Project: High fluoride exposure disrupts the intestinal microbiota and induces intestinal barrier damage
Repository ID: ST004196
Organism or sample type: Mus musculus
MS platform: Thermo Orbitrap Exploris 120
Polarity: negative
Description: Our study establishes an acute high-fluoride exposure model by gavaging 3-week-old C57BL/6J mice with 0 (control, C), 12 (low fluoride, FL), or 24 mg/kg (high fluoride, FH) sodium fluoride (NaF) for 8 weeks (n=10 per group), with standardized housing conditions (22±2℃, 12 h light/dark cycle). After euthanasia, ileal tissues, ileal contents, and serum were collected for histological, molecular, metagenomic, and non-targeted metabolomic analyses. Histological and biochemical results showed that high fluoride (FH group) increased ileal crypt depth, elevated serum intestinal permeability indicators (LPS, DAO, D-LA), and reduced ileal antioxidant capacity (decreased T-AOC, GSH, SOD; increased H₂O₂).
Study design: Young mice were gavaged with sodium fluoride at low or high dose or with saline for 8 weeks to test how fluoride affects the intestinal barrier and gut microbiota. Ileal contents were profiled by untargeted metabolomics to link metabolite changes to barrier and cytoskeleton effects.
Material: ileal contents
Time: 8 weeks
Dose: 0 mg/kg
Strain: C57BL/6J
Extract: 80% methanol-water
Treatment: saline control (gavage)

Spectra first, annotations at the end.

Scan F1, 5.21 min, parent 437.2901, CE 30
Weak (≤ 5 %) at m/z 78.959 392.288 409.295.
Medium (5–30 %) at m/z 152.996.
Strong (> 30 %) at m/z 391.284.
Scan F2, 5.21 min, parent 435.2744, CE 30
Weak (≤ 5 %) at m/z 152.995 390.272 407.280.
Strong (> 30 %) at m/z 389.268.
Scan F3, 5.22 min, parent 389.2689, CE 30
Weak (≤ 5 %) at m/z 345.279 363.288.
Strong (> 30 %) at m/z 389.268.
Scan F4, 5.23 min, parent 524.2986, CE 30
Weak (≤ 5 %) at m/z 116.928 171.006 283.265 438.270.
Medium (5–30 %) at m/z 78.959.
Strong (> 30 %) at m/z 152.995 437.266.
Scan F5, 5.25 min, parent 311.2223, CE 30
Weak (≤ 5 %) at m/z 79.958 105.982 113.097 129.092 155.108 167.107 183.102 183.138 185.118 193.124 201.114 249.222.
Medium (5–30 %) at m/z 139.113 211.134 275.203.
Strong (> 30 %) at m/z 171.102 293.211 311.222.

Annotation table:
F1 (437.2901): The ion is C25H41O6-.
Fragment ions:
  391.284 C24H39O4- loss of CH2O2
F2 (435.2744): The ion is C25H39O6-. Class: Steroids and steroid derivatives.
Fragment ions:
  389.268 C24H37O4- loss of CH2O2
F3 (389.2689): The ion is C24H37O4-.
Fragment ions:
  345.279 C23H37O2- loss of CO2
  389.268 precursor
F4 (524.2986): [M-H]- of LPS 18:0, C24H48NO9P; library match, given at the level the spectrum supports. The spectrum gives chain length, not branching or attachment site.
Fragment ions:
  78.959 O3P-
  152.995 C3H6O5P-
  171.006 C3H8O6P-
  437.266 C21H42O7P- loss of C3H5NO2
F5 (311.2223): The ion is C18H31O4-. Class: Fatty Acyls.
Fragment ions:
  113.097 C7H13O-
  139.113 C9H15O-
  155.108 C9H15O2-
  171.102 C9H15O3-
  183.102 C10H15O3-
  185.118 C10H17O3-
  193.124 C12H17O2-
  201.114 C10H17O4-
  211.134 C12H19O3-
  249.222 C17H29O- loss of CH2O3
  293.211 C18H29O3- loss of H2O
  311.222 precursor
